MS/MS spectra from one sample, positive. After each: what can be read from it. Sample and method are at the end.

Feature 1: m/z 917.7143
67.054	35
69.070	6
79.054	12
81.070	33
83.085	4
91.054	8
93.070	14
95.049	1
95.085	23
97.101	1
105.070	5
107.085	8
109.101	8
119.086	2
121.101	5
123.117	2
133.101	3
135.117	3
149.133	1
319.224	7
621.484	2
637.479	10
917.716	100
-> Tentative composition C57H98NaO7+. It comes off at 329 s.
Peak assignments: 67.054 C5H7+; 69.070 C5H9+; 79.054 C6H7+; 81.070 C6H9+; 83.085 C6H11+; 91.054 C7H7+; 93.070 C7H9+; 95.049 C6H7O+; 95.085 C7H11+; 97.101 C7H13+; 105.070 C8H9+; 107.085 C8H11+; 109.101 C8H13+; 119.086 C9H11+; 121.101 C9H13+; 123.117 C9H15+; 133.101 C10H13+; 135.117 C10H15+; 149.133 C11H17+; 319.224 C18H32NaO3+; 621.484 C39H66NaO4+; 637.479 C39H66NaO5+; 917.716 C57H98NaO7+ precursor

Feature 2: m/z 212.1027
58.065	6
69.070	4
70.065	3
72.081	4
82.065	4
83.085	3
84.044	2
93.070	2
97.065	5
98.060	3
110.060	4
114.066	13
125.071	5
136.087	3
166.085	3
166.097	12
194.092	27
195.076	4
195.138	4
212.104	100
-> Ion formula C9H14N3O3+; adduct and structure open. Estimated probability 0.99. It comes off at 335 s.
Peak assignments: 58.065 C3H8N+; 69.070 C5H9+; 70.065 C4H8N+; 72.081 C4H10N+; 82.065 C5H8N+; 83.085 C6H11+; 84.044 C4H6NO+; 93.070 C7H9+; 97.065 C6H9O+; 98.060 C5H8NO+; 110.060 C6H8NO+; 114.066 C4H8N3O+; 125.071 C6H9N2O+; 136.087 C7H10N3+; 166.097 C8H12N3O+; 194.092 C9H12N3O2+; 195.076 C9H11N2O3+; 212.104 C9H14N3O3+ precursor

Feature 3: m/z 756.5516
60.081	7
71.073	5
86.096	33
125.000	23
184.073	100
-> [M+H]+ of PC 34:3, C42H78NO8P (rule-based lipid annotation). It comes off at 336 s.
Peak assignments: 60.081 C3H10N+; 86.096 C5H12N+; 125.000 C2H6O4P+; 184.073 C5H15NO4P+

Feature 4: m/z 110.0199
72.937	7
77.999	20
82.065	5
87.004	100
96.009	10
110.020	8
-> Not annotated. It comes off at 344 s.

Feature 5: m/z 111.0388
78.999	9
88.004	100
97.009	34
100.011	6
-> No confident match or formula. It comes off at 344 s.

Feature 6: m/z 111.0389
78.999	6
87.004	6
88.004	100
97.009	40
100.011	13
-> Not annotated. It comes off at 355 s.

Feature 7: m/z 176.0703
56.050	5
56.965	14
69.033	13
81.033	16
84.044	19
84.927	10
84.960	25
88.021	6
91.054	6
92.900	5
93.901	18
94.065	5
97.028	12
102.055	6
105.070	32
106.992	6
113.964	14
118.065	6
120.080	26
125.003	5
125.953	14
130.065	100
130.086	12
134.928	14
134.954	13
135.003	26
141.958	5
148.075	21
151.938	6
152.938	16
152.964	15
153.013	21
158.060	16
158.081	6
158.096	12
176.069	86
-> Ion formula C10H10NO2+; adduct and structure open. Estimated probability 0.99. It comes off at 357 s.
Peak assignments: 56.050 C3H6N+; 69.033 C4H5O+; 81.033 C5H5O+; 84.044 C4H6NO+; 91.054 C7H7+; 94.065 C6H8N+; 97.028 C5H5O2+; 105.070 C8H9+; 118.065 C8H8N+; 120.080 C8H10N+; 130.065 C9H8N+; 148.075 C9H10NO+; 158.060 C10H8NO+; 176.069 C10H10NO2+ precursor

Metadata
Organism: Mus musculus
Instrument: Q Exactive
Run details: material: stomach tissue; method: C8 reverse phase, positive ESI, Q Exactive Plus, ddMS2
Project: Mice GIMap Stomach Positive
